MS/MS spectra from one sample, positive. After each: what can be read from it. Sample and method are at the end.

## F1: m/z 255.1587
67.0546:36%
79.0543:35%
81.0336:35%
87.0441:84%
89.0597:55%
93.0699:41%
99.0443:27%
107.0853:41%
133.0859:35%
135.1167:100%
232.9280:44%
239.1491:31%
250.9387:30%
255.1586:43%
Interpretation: Ion C14H23O4+, likely [M+H]+ of C14H22O4; structure open. Retention 2.8 min.
Assigned peaks: 255.1586 = C14H23O4+ precursor; 135.1167 = C10H15+; 107.0853 = C8H11+; 99.0443 = C5H7O2+; 93.0699 = C7H9+; 87.0441 = C4H7O2+; 81.0336 = C5H5O+; 79.0543 = C6H7+; 67.0546 = C5H7+

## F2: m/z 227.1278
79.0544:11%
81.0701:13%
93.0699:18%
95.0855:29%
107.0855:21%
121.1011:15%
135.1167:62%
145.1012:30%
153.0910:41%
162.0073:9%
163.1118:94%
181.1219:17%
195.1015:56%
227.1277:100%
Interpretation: The ion is C12H19O4+. Retention 2.8 min.
Assigned peaks: 227.1277 = C12H19O4+ precursor; 195.1015 = C11H15O3+; 181.1219 = C11H17O2+; 163.1118 = C11H15O+; 153.0910 = C9H13O2+; 145.1012 = C11H13+; 135.1167 = C10H15+; 121.1011 = C9H13+; 107.0855 = C8H11+; 95.0855 = C7H11+; 93.0699 = C7H9+; 81.0701 = C6H9+; 79.0544 = C6H7+

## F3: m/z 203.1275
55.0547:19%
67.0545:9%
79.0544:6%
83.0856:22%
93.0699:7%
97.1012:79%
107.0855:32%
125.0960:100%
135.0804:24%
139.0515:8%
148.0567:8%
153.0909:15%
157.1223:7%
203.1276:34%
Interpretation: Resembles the [M+H]+ spectrum of Azelaic acid (O=C(O)CCCCCCCC(=O)O, m/z 189.1121); the precursor differs by +CH2. That gives C10H18O4 ([M+H]+). Likely change: one more CH2 (methylated form or homolog). Retention 2.9 min.
Assigned peaks: 203.1276 = C10H19O4+ precursor; 157.1223 = C9H17O2+; 153.0909 = C9H13O2+; 135.0804 = C9H11O+; 125.0960 = C8H13O+; 107.0855 = C8H11+; 97.1012 = C7H13+; 93.0699 = C7H9+; 83.0856 = C6H11+; 79.0544 = C6H7+; 67.0545 = C5H7+; 55.0547 = C4H7+

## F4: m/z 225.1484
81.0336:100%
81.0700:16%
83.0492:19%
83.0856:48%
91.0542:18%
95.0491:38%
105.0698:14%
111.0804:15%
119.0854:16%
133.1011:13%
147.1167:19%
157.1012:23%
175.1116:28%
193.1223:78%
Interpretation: Ion C13H21O3+, likely [M+H]+ of C13H20O3; structure open. Retention 3.1 min.
Chance of each structure for C13H20O3 [M+H]+: methyl 8-(furan-2-yl)octanoate, COC(=O)CCCCCCCc1ccco1 (0.19); not listed (0.81)
Assigned peaks: 193.1223 = C12H17O2+; 175.1116 = C12H15O+; 157.1012 = C12H13+; 147.1167 = C11H15+; 133.1011 = C10H13+; 119.0854 = C9H11+; 111.0804 = C7H11O+; 105.0698 = C8H9+; 95.0491 = C6H7O+; 91.0542 = C7H7+; 83.0856 = C6H11+; 83.0492 = C5H7O+; 81.0700 = C6H9+; 81.0336 = C5H5O+

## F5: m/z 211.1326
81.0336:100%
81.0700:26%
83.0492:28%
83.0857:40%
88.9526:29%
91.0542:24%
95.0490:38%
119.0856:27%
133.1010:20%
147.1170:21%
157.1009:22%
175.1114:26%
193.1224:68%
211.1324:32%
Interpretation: The ion is C12H19O3+. Retention 3.3 min.
Assigned peaks: 211.1324 = C12H19O3+ precursor; 193.1224 = C12H17O2+; 175.1114 = C12H15O+; 157.1009 = C12H13+; 147.1170 = C11H15+; 133.1010 = C10H13+; 119.0856 = C9H11+; 95.0490 = C6H7O+; 91.0542 = C7H7+; 83.0857 = C6H11+; 83.0492 = C5H7O+; 81.0700 = C6H9+; 81.0336 = C5H5O+

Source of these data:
Source given for the study: environmental samples
Instrument: Q Exactive
Preparation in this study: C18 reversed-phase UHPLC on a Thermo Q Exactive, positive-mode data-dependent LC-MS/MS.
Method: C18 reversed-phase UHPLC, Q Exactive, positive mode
Study: EMP 500 Metabolomics
Repository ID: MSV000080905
